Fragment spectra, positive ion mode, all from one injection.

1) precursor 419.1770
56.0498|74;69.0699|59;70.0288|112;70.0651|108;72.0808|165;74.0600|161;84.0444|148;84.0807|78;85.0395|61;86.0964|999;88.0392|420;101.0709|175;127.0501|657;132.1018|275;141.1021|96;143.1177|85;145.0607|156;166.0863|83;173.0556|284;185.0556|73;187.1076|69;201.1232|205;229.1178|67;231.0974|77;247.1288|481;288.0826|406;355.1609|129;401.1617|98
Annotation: Ion C16H27N4O9+, likely [M+H]+ of C16H26N4O9; structure open. Elutes at 1.6 min.
Peaks: 56.0498 = C3H6N+ | 69.0699 = C5H9+ | 70.0288 = C3H4NO+ | 70.0651 = C4H8N+ | 72.0808 = C4H10N+ | 74.0600 = C3H8NO+ | 84.0444 = C4H6NO+ | 84.0807 = C5H10N+ | 85.0395 = C3H5N2O+ | 86.0964 = C5H12N+ | 88.0392 = C3H6NO2+ | 101.0709 = C4H9N2O+ | 127.0501 = C5H7N2O2+ | 132.1018 = C6H14NO2+ | 141.1021 = C7H13N2O+ | 143.1177 = C7H15N2O+ | 145.0607 = C5H9N2O3+ | 166.0863 = C9H12NO2+ | 173.0556 = C6H9N2O4+ | 185.0556 = C7H9N2O4+ | 187.1076 = C8H15N2O3+ | 201.1232 = C9H17N2O3+ | 229.1178 = C10H17N2O4+ | 231.0974 = C9H15N2O5+ | 247.1288 = C10H19N2O5+ | 288.0826 = C10H14N3O7+ | 355.1609 = C15H23N4O6+ (loss of CH2O2 + H2O)
Candidates for C16H26N4O9 [M+H]+, with the chance of each: CCC(C)C(NC(=O)C(CC(=O)O)NC(=O)C(CC(=O)O)NC(=O)CN)C(=O)O (in silico) 0.08 | CC(C)CC(NC(=O)C(CC(=O)O)NC(=O)C(CC(=O)O)NC(=O)CN)C(=O)O (in silico) 0.06 | not listed 0.86

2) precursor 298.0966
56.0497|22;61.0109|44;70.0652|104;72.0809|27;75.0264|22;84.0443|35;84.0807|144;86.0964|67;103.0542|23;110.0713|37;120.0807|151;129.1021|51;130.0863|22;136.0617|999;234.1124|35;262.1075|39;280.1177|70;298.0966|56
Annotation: Formula C11H15N5O3S, ion [M+H]+. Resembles 5'-methylthioadenosine (S(C)CC1OC(n2cnc3c(N)ncnc32)C(O)C1O) but not peak for peak; possibly an isomer. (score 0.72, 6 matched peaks). Elutes at 1.7 min.
Peaks: 61.0109 = C2H5S+ | 75.0264 = C3H7S+ | 136.0617 = C5H6N5+ | 298.0966 = C11H16N5O3S+ (precursor)

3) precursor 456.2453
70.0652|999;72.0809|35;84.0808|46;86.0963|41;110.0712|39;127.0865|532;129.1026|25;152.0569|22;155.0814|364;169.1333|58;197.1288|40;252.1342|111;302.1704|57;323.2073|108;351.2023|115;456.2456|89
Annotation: Ion C20H34N5O7+, likely [M+H]+ of C20H33N5O7; structure open. Class: Polypeptides. Elutes at 1.7 min.
Peaks: 70.0652 = C4H8N+ | 84.0808 = C5H10N+ | 86.0963 = C5H12N+ | 127.0865 = C6H11N2O+ | 155.0814 = C7H11N2O2+ | 169.1333 = C9H17N2O+ | 197.1288 = C10H17N2O2+ | 252.1342 = C12H18N3O3+ | 302.1704 = C13H24N3O5+ | 351.2023 = C17H27N4O4+ | 456.2456 = C20H34N5O7+ (precursor)
Candidates for C20H33N5O7 [M+H]+, with the chance of each: CC(C)C(NC(=O)C1CCCN1C(=O)C1CCCN1C(=O)CN)C(=O)NC(CO)C(=O)O (in silico) 0.22 | not listed 0.78

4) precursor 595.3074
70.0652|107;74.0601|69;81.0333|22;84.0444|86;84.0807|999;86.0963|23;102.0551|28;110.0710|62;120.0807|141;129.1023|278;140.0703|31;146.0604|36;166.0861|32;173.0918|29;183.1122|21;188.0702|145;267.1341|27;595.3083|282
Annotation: Composition C27H43N6O9+; not identified further. Class: Carboxylic acids and derivatives. Elutes at 1.9 min.
Peaks: 70.0652 = C4H8N+ | 74.0601 = C3H8NO+ | 84.0444 = C4H6NO+ | 84.0807 = C5H10N+ | 110.0710 = C5H8N3+ | 120.0807 = C8H10N+ | 129.1023 = C6H13N2O+ | 188.0702 = C11H10NO2+ | 595.3083 = C27H43N6O9+ (precursor)

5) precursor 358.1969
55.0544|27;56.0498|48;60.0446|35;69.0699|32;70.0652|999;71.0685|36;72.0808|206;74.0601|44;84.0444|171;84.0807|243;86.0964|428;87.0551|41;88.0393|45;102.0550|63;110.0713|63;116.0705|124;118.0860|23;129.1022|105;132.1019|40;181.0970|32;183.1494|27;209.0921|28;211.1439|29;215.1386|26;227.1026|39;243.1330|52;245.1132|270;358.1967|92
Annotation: Ion C16H28N3O6+, likely [M+H]+ of C16H27N3O6; structure open. Class: Carboxylic acids and derivatives. Elutes at 1.9 min.
Peaks: 56.0498 = C3H6N+ | 70.0652 = C4H8N+ | 72.0808 = C4H10N+ | 74.0601 = C3H8NO+ | 84.0444 = C4H6NO+ | 84.0807 = C5H10N+ | 86.0964 = C5H12N+ | 87.0551 = C3H7N2O+ | 88.0393 = C3H6NO2+ | 102.0550 = C4H8NO2+ | 110.0713 = C5H8N3+ | 116.0705 = C5H10NO2+ | 129.1022 = C6H13N2O+ | 243.1330 = C11H19N2O4+ | 245.1132 = C10H17N2O5+ | 358.1967 = C16H28N3O6+ (precursor)
Candidates for C16H27N3O6 [M+H]+, with the chance of each: Pro-Glu-Ile, CCC(C)C(NC(=O)C(CCC(=O)O)NC(=O)C1CCCN1)C(=O)O 0.12 | Glu-Ile-Pro, CCC(C)C(NC(=O)C(N)CCC(=O)O)C(=O)N1CCCC1C(=O)O 0.03 | not listed 0.85

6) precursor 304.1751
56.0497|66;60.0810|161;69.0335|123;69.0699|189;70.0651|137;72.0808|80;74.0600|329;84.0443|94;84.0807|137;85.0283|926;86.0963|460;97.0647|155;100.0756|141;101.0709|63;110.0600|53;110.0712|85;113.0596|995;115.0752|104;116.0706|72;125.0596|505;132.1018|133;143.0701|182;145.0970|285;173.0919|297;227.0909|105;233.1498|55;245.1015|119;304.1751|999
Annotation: Level 3: CAR 7:1;O2 | C14H25NO6 | [M+H]+. Elutes at 1.9 min.
Peaks: 56.0497 = C3H6N+ | 60.0810 = C3H10N+ | 69.0335 = C4H5O+ | 69.0699 = C5H9+ | 70.0651 = C4H8N+ | 72.0808 = C4H10N+ | 74.0600 = C3H8NO+ | 84.0443 = C4H6NO+ | 84.0807 = C5H10N+ | 85.0283 = C4H5O2+ | 86.0963 = C5H12N+ | 97.0647 = C6H9O+ | 100.0756 = C5H10NO+ | 110.0600 = C6H8NO+ | 113.0596 = C6H9O2+ | 115.0752 = C6H11O2+ | 116.0706 = C5H10NO2+ | 125.0596 = C7H9O2+ | 132.1018 = C6H14NO2+ | 143.0701 = C7H11O3+ | 227.0909 = C11H15O5+ (loss of C3H11NO) | 245.1015 = C11H17O6+ (loss of C3H9N) | 304.1751 = C14H26NO6+ (precursor)

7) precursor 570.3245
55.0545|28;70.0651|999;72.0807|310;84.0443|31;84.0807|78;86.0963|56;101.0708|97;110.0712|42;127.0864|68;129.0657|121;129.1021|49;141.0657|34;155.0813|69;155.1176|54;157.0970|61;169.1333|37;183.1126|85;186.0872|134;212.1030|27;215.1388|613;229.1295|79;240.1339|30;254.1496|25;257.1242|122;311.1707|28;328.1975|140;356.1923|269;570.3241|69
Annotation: Ion C25H44N7O8+, likely [M+H]+ of C25H43N7O8; structure open. Elutes at 2.2 min.
Peaks: 70.0651 = C4H8N+ | 72.0807 = C4H10N+ | 84.0807 = C5H10N+ | 86.0963 = C5H12N+ | 101.0708 = C4H9N2O+ | 110.0712 = C5H8N3+ | 127.0864 = C6H11N2O+ | 129.0657 = C5H9N2O2+ | 129.1021 = C6H13N2O+ | 155.0813 = C7H11N2O2+ | 155.1176 = C8H15N2O+ | 157.0970 = C7H13N2O2+ | 183.1126 = C9H15N2O2+ | 186.0872 = C7H12N3O3+ | 215.1388 = C10H19N2O3+ | 229.1295 = C9H17N4O3+ | 257.1242 = C10H17N4O4+ | 356.1923 = C15H26N5O5+ | 570.3241 = C25H44N7O8+ (precursor)
Candidates for C25H43N7O8 [M+H]+, with the chance of each: CC(N)C(=O)NCC(=O)NCC(=O)NC(C)C(=O)NC(C(=O)N1CCCC1C(=O)NC(C(=O)O)C(C)C)C(C)C (in silico) 0.07 | CC(NC(=O)CN)C(=O)NCC(=O)NC(C)C(=O)NC(C(=O)N1CCCC1C(=O)NC(C(=O)O)C(C)C)C(C)C (in silico) 0.03 | not listed 0.90

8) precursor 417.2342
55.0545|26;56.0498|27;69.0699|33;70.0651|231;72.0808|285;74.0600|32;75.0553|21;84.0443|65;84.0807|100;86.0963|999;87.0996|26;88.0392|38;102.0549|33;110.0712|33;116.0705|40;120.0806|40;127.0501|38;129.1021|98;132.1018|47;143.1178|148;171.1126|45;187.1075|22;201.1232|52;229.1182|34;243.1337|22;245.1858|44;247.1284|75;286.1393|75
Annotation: Ion C18H33N4O7+, likely [M+H]+ of C18H32N4O7; structure open. Class: Polypeptides. Elutes at 2.3 min.
Peaks: 70.0651 = C4H8N+ | 72.0808 = C4H10N+ | 84.0443 = C4H6NO+ | 84.0807 = C5H10N+ | 86.0963 = C5H12N+ | 129.1021 = C6H13N2O+ | 132.1018 = C6H14NO2+ | 143.1178 = C7H15N2O+ | 171.1126 = C8H15N2O2+ | 201.1232 = C9H17N2O3+ | 245.1858 = C12H25N2O3+ | 247.1284 = C10H19N2O5+ | 286.1393 = C12H20N3O5+

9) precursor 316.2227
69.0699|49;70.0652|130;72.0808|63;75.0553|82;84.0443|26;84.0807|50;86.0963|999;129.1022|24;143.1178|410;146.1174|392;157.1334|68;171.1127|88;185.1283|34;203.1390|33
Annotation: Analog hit: H-Leu-Ile-OH | CCC(C)C(NC(=O)C(N)CC(C)C)C(=O)O | [M+H]+ | delta +71.0371 | +C3H5NO. So [M+H]+ of C15H29N3O4. Treat the relationship as a lead only. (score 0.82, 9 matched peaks). Elutes at 2.4 min.
Peaks: 69.0699 = C5H9+ | 70.0652 = C4H8N+ | 72.0808 = C4H10N+ | 84.0807 = C5H10N+ | 86.0963 = C5H12N+ | 129.1022 = C6H13N2O+ | 143.1178 = C7H15N2O+ | 146.1174 = C7H16NO2+ | 157.1334 = C8H17N2O+ | 203.1390 = C9H19N2O3+

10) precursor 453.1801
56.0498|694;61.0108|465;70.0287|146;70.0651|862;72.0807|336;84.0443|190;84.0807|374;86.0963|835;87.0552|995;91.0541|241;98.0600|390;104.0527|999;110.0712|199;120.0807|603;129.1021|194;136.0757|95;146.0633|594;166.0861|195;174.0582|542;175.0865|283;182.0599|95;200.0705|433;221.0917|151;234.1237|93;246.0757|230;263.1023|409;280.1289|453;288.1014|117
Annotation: Ion C20H29N4O6S+, likely [M+H]+ of C20H28N4O6S; structure open. Class: Polypeptides. Elutes at 2.4 min.
Peaks: 56.0498 = C3H6N+ | 61.0108 = C2H5S+ | 70.0287 = C3H4NO+ | 70.0651 = C4H8N+ | 72.0807 = C4H10N+ | 84.0443 = C4H6NO+ | 84.0807 = C5H10N+ | 86.0963 = C5H12N+ | 87.0552 = C3H7N2O+ | 91.0541 = C7H7+ | 98.0600 = C5H8NO+ | 104.0527 = C4H10NS+ | 110.0712 = C5H8N3+ | 120.0807 = C8H10N+ | 129.1021 = C6H13N2O+ | 136.0757 = C8H10NO+ | 146.0633 = C6H12NOS+ | 166.0861 = C9H12NO2+ | 174.0582 = C7H12NO2S+ | 175.0865 = C10H11N2O+ | 221.0917 = C11H13N2O3+ | 234.1237 = C12H16N3O2+ | 263.1023 = C13H15N2O4+ | 280.1289 = C13H18N3O4+
Candidates for C20H28N4O6S [M+H]+, with the chance of each: CSCCC(NC(C)=O)C(=O)NC(CC(N)=O)C(=O)NC(Cc1ccccc1)C(=O)O (in silico) 0.23 | not listed 0.77

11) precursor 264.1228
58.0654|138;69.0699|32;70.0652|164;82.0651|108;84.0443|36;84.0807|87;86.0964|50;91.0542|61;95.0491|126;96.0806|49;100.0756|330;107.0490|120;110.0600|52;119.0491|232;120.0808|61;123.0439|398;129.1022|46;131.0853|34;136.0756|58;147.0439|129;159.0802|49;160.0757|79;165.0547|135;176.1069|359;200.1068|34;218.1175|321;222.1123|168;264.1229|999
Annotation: Composition C14H18NO4+; not identified further. Class: Carboxylic acids and derivatives. Elutes at 2.4 min.
Peaks: 58.0654 = C3H8N+ | 69.0699 = C5H9+ | 70.0652 = C4H8N+ | 82.0651 = C5H8N+ | 84.0443 = C4H6NO+ | 84.0807 = C5H10N+ | 86.0964 = C5H12N+ | 91.0542 = C7H7+ | 95.0491 = C6H7O+ | 96.0806 = C6H10N+ | 100.0756 = C5H10NO+ | 107.0490 = C7H7O+ | 110.0600 = C6H8NO+ | 119.0491 = C8H7O+ | 120.0808 = C8H10N+ | 123.0439 = C7H7O2+ | 131.0853 = C10H11+ | 136.0756 = C8H10NO+ | 147.0439 = C9H7O2+ | 159.0802 = C11H11O+ | 160.0757 = C10H10NO+ | 165.0547 = C9H9O3+ (loss of C5H9NO) | 176.1069 = C11H14NO+ (loss of C3H4O3) | 200.1068 = C13H14NO+ (loss of CH2O2 + H2O) | 218.1175 = C13H16NO2+ (loss of CH2O2) | 222.1123 = C12H16NO3+ (loss of C2H2O) | 264.1229 = C14H18NO4+ (precursor)

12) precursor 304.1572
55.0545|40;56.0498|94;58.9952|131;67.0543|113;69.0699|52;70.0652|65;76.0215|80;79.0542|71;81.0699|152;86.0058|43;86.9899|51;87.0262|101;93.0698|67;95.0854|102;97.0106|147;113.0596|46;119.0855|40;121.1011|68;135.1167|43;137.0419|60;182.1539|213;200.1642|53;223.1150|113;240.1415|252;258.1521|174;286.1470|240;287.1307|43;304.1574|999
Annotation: Ion C14H26NO4S+, likely [M+H]+ of C14H25NO4S; structure open. Elutes at 2.4 min.
Peaks: 55.0545 = C4H7+ | 56.0498 = C3H6N+ | 58.9952 = C2H3S+ | 67.0543 = C5H7+ | 69.0699 = C5H9+ | 70.0652 = C4H8N+ | 76.0215 = C2H6NS+ | 79.0542 = C6H7+ | 81.0699 = C6H9+ | 86.0058 = C3H4NS+ | 86.9899 = C3H3OS+ | 87.0262 = C4H7S+ | 93.0698 = C7H9+ | 95.0854 = C7H11+ | 97.0106 = C5H5S+ | 113.0596 = C6H9O2+ | 119.0855 = C9H11+ | 121.1011 = C9H13+ | 135.1167 = C10H15+ | 137.0419 = C8H9S+ | 182.1539 = C11H20NO+ | 200.1642 = C11H22NO2+ | 223.1150 = C13H19OS+ (loss of CH7NO3) | 240.1415 = C13H22NOS+ (loss of CH2O2 + H2O) | 258.1521 = C13H24NO2S+ (loss of CH2O2) | 286.1470 = C14H24NO3S+ (loss of H2O) | 287.1307 = C14H23O4S+ (loss of NH3) | 304.1574 = C14H26NO4S+ (precursor)
Candidates for C14H25NO4S [M+H]+, with the chance of each: O=C(O)CCCCCCCCCC1NC(C(=O)O)CS1 (in silico) 0.15 | not listed 0.85

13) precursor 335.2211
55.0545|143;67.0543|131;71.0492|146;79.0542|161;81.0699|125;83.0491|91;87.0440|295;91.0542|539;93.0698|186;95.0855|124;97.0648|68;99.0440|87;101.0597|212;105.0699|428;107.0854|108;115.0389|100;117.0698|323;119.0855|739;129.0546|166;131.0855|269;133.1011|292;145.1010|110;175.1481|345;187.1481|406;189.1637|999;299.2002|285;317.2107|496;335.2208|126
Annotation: Composition C20H31O4+; not identified further. Elutes at 2.5 min.
Peaks: 55.0545 = C4H7+ | 67.0543 = C5H7+ | 71.0492 = C4H7O+ | 79.0542 = C6H7+ | 81.0699 = C6H9+ | 83.0491 = C5H7O+ | 87.0440 = C4H7O2+ | 91.0542 = C7H7+ | 93.0698 = C7H9+ | 95.0855 = C7H11+ | 97.0648 = C6H9O+ | 99.0440 = C5H7O2+ | 101.0597 = C5H9O2+ | 105.0699 = C8H9+ | 107.0854 = C8H11+ | 115.0389 = C5H7O3+ | 117.0698 = C9H9+ | 119.0855 = C9H11+ | 129.0546 = C6H9O3+ | 131.0855 = C10H11+ | 133.1011 = C10H13+ | 145.1010 = C11H13+ | 175.1481 = C13H19+ | 187.1481 = C14H19+ | 189.1637 = C14H21+ | 299.2002 = C20H27O2+ (loss of 2 H2O) | 317.2107 = C20H29O3+ (loss of H2O) | 335.2208 = C20H31O4+ (precursor)

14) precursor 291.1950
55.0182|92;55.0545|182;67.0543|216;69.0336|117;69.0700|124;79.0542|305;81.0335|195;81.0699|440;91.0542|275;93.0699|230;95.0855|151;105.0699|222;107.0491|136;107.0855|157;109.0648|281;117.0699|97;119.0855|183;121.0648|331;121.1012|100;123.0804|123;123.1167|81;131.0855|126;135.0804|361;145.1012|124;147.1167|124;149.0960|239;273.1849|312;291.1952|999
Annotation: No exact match. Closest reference: FA 18:3;O2 ([M+H-H2O]+ 293.2111), shifted by -2.0157 (-H2). That gives C18H27O3+. Treat the relationship as a lead only. Elutes at 2.5 min.
Peaks: 55.0182 = C3H3O+ | 55.0545 = C4H7+ | 67.0543 = C5H7+ | 69.0336 = C4H5O+ | 69.0700 = C5H9+ | 79.0542 = C6H7+ | 81.0335 = C5H5O+ | 81.0699 = C6H9+ | 91.0542 = C7H7+ | 93.0699 = C7H9+ | 95.0855 = C7H11+ | 105.0699 = C8H9+ | 107.0491 = C7H7O+ | 107.0855 = C8H11+ | 109.0648 = C7H9O+ | 117.0699 = C9H9+ | 119.0855 = C9H11+ | 121.0648 = C8H9O+ | 121.1012 = C9H13+ | 123.0804 = C8H11O+ | 123.1167 = C9H15+ | 131.0855 = C10H11+ | 135.0804 = C9H11O+ | 145.1012 = C11H13+ | 147.1167 = C11H15+ | 149.0960 = C10H13O+ | 273.1849 = C18H25O2+ (loss of H2O) | 291.1952 = C18H27O3+ (precursor)

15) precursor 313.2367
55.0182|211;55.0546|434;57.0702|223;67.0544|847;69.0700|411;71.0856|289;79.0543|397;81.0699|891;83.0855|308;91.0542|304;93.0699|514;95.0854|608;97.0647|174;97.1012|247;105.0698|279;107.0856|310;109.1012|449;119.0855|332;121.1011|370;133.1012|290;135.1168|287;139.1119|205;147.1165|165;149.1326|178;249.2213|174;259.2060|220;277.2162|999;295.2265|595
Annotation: Formula C18H32O4 ([M+H]+), rings plus double bonds: 3. No structure assigned. Elutes at 2.6 min.
Peaks: 55.0182 = C3H3O+ | 55.0546 = C4H7+ | 57.0702 = C4H9+ | 67.0544 = C5H7+ | 69.0700 = C5H9+ | 71.0856 = C5H11+ | 79.0543 = C6H7+ | 81.0699 = C6H9+ | 83.0855 = C6H11+ | 91.0542 = C7H7+ | 93.0699 = C7H9+ | 95.0854 = C7H11+ | 97.0647 = C6H9O+ | 97.1012 = C7H13+ | 105.0698 = C8H9+ | 107.0856 = C8H11+ | 109.1012 = C8H13+ | 119.0855 = C9H11+ | 121.1011 = C9H13+ | 133.1012 = C10H13+ | 135.1168 = C10H15+ | 139.1119 = C9H15O+ | 147.1165 = C11H15+ | 149.1326 = C11H17+ | 249.2213 = C17H29O+ (loss of CH2O2 + H2O) | 259.2060 = C18H27O+ (loss of 3 H2O) | 277.2162 = C18H29O2+ (loss of 2 H2O) | 295.2265 = C18H31O3+ (loss of H2O)

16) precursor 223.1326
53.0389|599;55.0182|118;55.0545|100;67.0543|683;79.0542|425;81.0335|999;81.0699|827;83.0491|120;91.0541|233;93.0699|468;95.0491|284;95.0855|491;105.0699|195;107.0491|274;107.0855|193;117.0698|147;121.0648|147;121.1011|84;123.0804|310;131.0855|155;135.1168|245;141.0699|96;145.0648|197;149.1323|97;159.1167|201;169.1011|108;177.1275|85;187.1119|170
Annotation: Composition C13H19O3+; not identified further. Elutes at 2.7 min.
Peaks: 53.0389 = C4H5+ | 55.0182 = C3H3O+ | 55.0545 = C4H7+ | 67.0543 = C5H7+ | 79.0542 = C6H7+ | 81.0335 = C5H5O+ | 81.0699 = C6H9+ | 83.0491 = C5H7O+ | 91.0541 = C7H7+ | 93.0699 = C7H9+ | 95.0491 = C6H7O+ | 95.0855 = C7H11+ | 105.0699 = C8H9+ | 107.0491 = C7H7O+ | 107.0855 = C8H11+ | 117.0698 = C9H9+ | 121.0648 = C8H9O+ | 121.1011 = C9H13+ | 123.0804 = C8H11O+ | 131.0855 = C10H11+ (loss of C3H8O3) | 135.1168 = C10H15+ (loss of C3H4O3) | 141.0699 = C11H9+ (loss of C2H10O3) | 145.0648 = C10H9O+ (loss of C3H10O2) | 149.1323 = C11H17+ (loss of C2H2O3) | 159.1167 = C12H15+ (loss of CH2O2 + H2O) | 169.1011 = C13H13+ (loss of 3 H2O) | 177.1275 = C12H17O+ (loss of CH2O2) | 187.1119 = C13H15O+ (loss of 2 H2O)

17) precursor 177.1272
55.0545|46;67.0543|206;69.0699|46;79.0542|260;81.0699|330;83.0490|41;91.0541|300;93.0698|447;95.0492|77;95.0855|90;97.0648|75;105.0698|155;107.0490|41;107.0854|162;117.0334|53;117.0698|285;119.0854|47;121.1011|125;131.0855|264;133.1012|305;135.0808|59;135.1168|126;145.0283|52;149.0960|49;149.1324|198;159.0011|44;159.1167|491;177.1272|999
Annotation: Composition C12H17O+; not identified further. Elutes at 2.7 min.
Peaks: 55.0545 = C4H7+ | 67.0543 = C5H7+ | 69.0699 = C5H9+ | 79.0542 = C6H7+ (loss of C6H10O) | 81.0699 = C6H9+ (loss of C6H8O) | 83.0490 = C5H7O+ (loss of C7H10) | 91.0541 = C7H7+ (loss of C5H10O) | 93.0698 = C7H9+ (loss of C5H8O) | 95.0492 = C6H7O+ (loss of C6H10) | 95.0855 = C7H11+ (loss of C5H6O) | 97.0648 = C6H9O+ (loss of C6H8) | 105.0698 = C8H9+ (loss of C4H8O) | 107.0490 = C7H7O+ (loss of C5H10) | 107.0854 = C8H11+ (loss of C4H6O) | 117.0698 = C9H9+ (loss of C3H8O) | 119.0854 = C9H11+ (loss of C3H6O) | 121.1011 = C9H13+ (loss of C3H4O) | 131.0855 = C10H11+ (loss of C2H6O) | 133.1012 = C10H13+ (loss of C2H4O) | 135.0808 = C9H11O+ (loss of C3H6) | 135.1168 = C10H15+ (loss of C2H2O) | 149.0960 = C10H13O+ (loss of C2H4) | 149.1324 = C11H17+ (loss of CO) | 159.1167 = C12H15+ (loss of H2O) | 177.1272 = C12H17O+ (precursor)

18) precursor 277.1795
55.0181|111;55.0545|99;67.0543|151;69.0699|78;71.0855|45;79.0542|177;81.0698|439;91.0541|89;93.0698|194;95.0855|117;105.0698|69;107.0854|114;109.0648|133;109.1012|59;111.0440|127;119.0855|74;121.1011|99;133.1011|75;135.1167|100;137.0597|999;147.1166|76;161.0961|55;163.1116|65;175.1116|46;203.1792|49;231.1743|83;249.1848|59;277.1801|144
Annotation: Composition C17H25O3+; not identified further. Elutes at 2.7 min.
Peaks: 55.0181 = C3H3O+ | 55.0545 = C4H7+ | 67.0543 = C5H7+ | 69.0699 = C5H9+ | 71.0855 = C5H11+ | 79.0542 = C6H7+ | 81.0698 = C6H9+ | 91.0541 = C7H7+ | 93.0698 = C7H9+ | 95.0855 = C7H11+ | 105.0698 = C8H9+ | 107.0854 = C8H11+ | 109.0648 = C7H9O+ | 109.1012 = C8H13+ | 111.0440 = C6H7O2+ | 119.0855 = C9H11+ | 121.1011 = C9H13+ | 133.1011 = C10H13+ | 135.1167 = C10H15+ | 137.0597 = C8H9O2+ | 147.1166 = C11H15+ | 161.0961 = C11H13O+ | 163.1116 = C11H15O+ | 175.1116 = C12H15O+ | 203.1792 = C15H23+ (loss of C2H2O3) | 231.1743 = C16H23O+ (loss of CH2O2) | 249.1848 = C16H25O2+ (loss of CO) | 277.1801 = C17H25O3+ (precursor)

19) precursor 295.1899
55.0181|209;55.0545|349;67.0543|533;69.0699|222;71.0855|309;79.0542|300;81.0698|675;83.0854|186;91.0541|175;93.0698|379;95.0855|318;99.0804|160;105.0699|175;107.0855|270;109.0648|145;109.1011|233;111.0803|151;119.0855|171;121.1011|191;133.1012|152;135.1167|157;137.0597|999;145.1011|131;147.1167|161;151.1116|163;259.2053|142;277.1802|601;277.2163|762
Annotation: Composition C17H27O4+; not identified further. Elutes at 2.7 min.
Peaks: 55.0181 = C3H3O+ | 55.0545 = C4H7+ | 67.0543 = C5H7+ | 69.0699 = C5H9+ | 71.0855 = C5H11+ | 79.0542 = C6H7+ | 81.0698 = C6H9+ | 83.0854 = C6H11+ | 91.0541 = C7H7+ | 93.0698 = C7H9+ | 95.0855 = C7H11+ | 99.0804 = C6H11O+ | 105.0699 = C8H9+ | 107.0855 = C8H11+ | 109.0648 = C7H9O+ | 109.1011 = C8H13+ | 111.0803 = C7H11O+ | 119.0855 = C9H11+ | 121.1011 = C9H13+ | 133.1012 = C10H13+ | 135.1167 = C10H15+ | 137.0597 = C8H9O2+ | 145.1011 = C11H13+ | 147.1167 = C11H15+ | 151.1116 = C10H15O+ | 277.1802 = C17H25O3+ (loss of H2O)

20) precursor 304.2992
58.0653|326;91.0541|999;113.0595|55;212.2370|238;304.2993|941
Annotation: Composition C21H38N+; not identified further. Class: Benzene and substituted derivatives. Elutes at 2.8 min.
Peaks: 58.0653 = C3H8N+ | 91.0541 = C7H7+ | 212.2370 = C14H30N+ (loss of C7H8) | 304.2993 = C21H38N+ (precursor)

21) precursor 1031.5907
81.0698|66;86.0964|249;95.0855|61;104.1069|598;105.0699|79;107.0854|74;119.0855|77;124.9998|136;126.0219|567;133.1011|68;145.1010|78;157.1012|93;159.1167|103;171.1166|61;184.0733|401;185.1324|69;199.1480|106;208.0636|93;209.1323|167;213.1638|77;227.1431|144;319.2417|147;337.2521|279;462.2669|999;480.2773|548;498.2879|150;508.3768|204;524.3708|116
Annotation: C26H45NO7S, [2M+H]+: Taurocholic acid or an isomer (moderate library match). CC(CCC(=O)NCCS(=O)(=O)O)C1CCC2C3C(O)CC4CC(O)CCC4(C)C3CC(O)C12C. Elutes at 3.0 min.
Peaks: 81.0698 = C6H9+ | 95.0855 = C7H11+ | 105.0699 = C8H9+ | 107.0854 = C8H11+ | 119.0855 = C9H11+ | 126.0219 = C2H8NO3S+ | 133.1011 = C10H13+ | 145.1010 = C11H13+ | 157.1012 = C12H13+ | 159.1167 = C12H15+ | 171.1166 = C13H15+ | 185.1324 = C14H17+ | 199.1480 = C15H19+ | 208.0636 = C7H14NO4S+ | 213.1638 = C16H21+ | 227.1431 = C16H19O+ | 462.2669 = C26H40NO4S+ | 480.2773 = C26H42NO5S+ | 498.2879 = C26H44NO6S+

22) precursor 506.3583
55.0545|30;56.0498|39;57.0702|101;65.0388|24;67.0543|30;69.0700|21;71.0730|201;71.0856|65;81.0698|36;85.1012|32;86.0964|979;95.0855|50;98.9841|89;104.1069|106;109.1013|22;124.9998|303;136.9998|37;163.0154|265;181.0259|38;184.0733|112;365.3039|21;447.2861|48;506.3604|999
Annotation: Composition C26H53NO6P+; not identified further. Class: Glycerophospholipids. Elutes at 3.1 min.
Peaks: 56.0498 = C3H6N+ | 57.0702 = C4H9+ | 71.0856 = C5H11+ | 86.0964 = C5H12N+ | 95.0855 = C7H11+ | 98.9841 = H4O4P+ | 104.1069 = C5H14NO+ | 124.9998 = C2H6O4P+ | 163.0154 = C5H8O4P+ | 184.0733 = C5H15NO4P+ | 447.2861 = C23H44O6P+ (loss of C3H9N) | 506.3604 = C26H53NO6P+ (precursor)

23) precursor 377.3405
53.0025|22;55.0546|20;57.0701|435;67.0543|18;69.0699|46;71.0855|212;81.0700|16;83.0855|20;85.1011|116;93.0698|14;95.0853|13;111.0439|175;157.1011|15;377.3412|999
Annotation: Composition C25H45O2+; not identified further. Class: Phenols. Elutes at 3.6 min.
Peaks: 53.0025 = C3HO+ | 55.0546 = C4H7+ | 57.0701 = C4H9+ | 67.0543 = C5H7+ | 69.0699 = C5H9+ | 71.0855 = C5H11+ | 83.0855 = C6H11+ | 85.1011 = C6H13+ | 111.0439 = C6H7O2+ | 377.3412 = C25H45O2+ (precursor)

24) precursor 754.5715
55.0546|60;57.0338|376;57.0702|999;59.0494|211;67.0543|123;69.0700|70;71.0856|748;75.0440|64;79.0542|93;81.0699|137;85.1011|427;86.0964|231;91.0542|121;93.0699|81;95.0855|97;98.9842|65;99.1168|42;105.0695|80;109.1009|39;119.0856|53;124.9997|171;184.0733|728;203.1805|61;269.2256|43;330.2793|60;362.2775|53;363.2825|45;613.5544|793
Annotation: Best ion formula, uncertain: C43H81NO7P+. Elutes at 4.0 min.
Peaks: 55.0546 = C4H7+ | 57.0338 = C3H5O+ | 57.0702 = C4H9+ | 59.0494 = C3H7O+ | 67.0543 = C5H7+ | 69.0700 = C5H9+ | 71.0856 = C5H11+ | 75.0440 = C3H7O2+ | 79.0542 = C6H7+ | 81.0699 = C6H9+ | 85.1011 = C6H13+ | 86.0964 = C5H12N+ | 91.0542 = C7H7+ | 93.0699 = C7H9+ | 95.0855 = C7H11+ | 98.9842 = H4O4P+ | 99.1168 = C7H15+ | 105.0695 = C8H9+ | 119.0856 = C9H11+ | 124.9997 = C2H6O4P+ | 184.0733 = C5H15NO4P+ | 269.2256 = C20H29+ | 330.2793 = C22H36NO+ | 613.5544 = C41H73O3+

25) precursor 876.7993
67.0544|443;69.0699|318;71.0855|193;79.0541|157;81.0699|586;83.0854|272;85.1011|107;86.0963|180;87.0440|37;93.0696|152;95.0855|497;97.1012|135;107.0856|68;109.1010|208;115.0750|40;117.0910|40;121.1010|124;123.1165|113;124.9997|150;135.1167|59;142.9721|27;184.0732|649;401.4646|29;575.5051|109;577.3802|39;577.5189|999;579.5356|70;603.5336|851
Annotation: Level 4: C55H106NO6+. Elutes at 4.9 min.
Peaks: 67.0544 = C5H7+ | 69.0699 = C5H9+ | 71.0855 = C5H11+ | 79.0541 = C6H7+ | 81.0699 = C6H9+ | 83.0854 = C6H11+ | 85.1011 = C6H13+ | 86.0963 = C5H12N+ | 93.0696 = C7H9+ | 95.0855 = C7H11+ | 97.1012 = C7H13+ | 107.0856 = C8H11+ | 109.1010 = C8H13+ | 115.0750 = C6H11O2+ | 121.1010 = C9H13+ | 123.1165 = C9H15+ | 135.1167 = C10H15+ | 184.0732 = C9H12O4+• | 575.5051 = C37H67O4+ | 577.5189 = C37H69O4+ | 579.5356 = C37H71O4+ | 603.5336 = C39H71O4+

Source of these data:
Sample origin: Mus musculus
Instrument: Q Exactive
Preparation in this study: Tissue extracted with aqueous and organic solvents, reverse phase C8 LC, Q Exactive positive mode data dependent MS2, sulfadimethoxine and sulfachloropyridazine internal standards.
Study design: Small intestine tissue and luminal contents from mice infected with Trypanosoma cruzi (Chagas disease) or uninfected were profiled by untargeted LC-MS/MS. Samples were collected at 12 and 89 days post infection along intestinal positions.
Time: 12 days post infection
Setting: jejunum
Health: healthy
Distance from anus: 35 cm
Method: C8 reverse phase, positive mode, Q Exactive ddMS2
Material: small intestine tissue
Treatment: uninfected control
Title: Mice GIMap Small-Intestine Positive
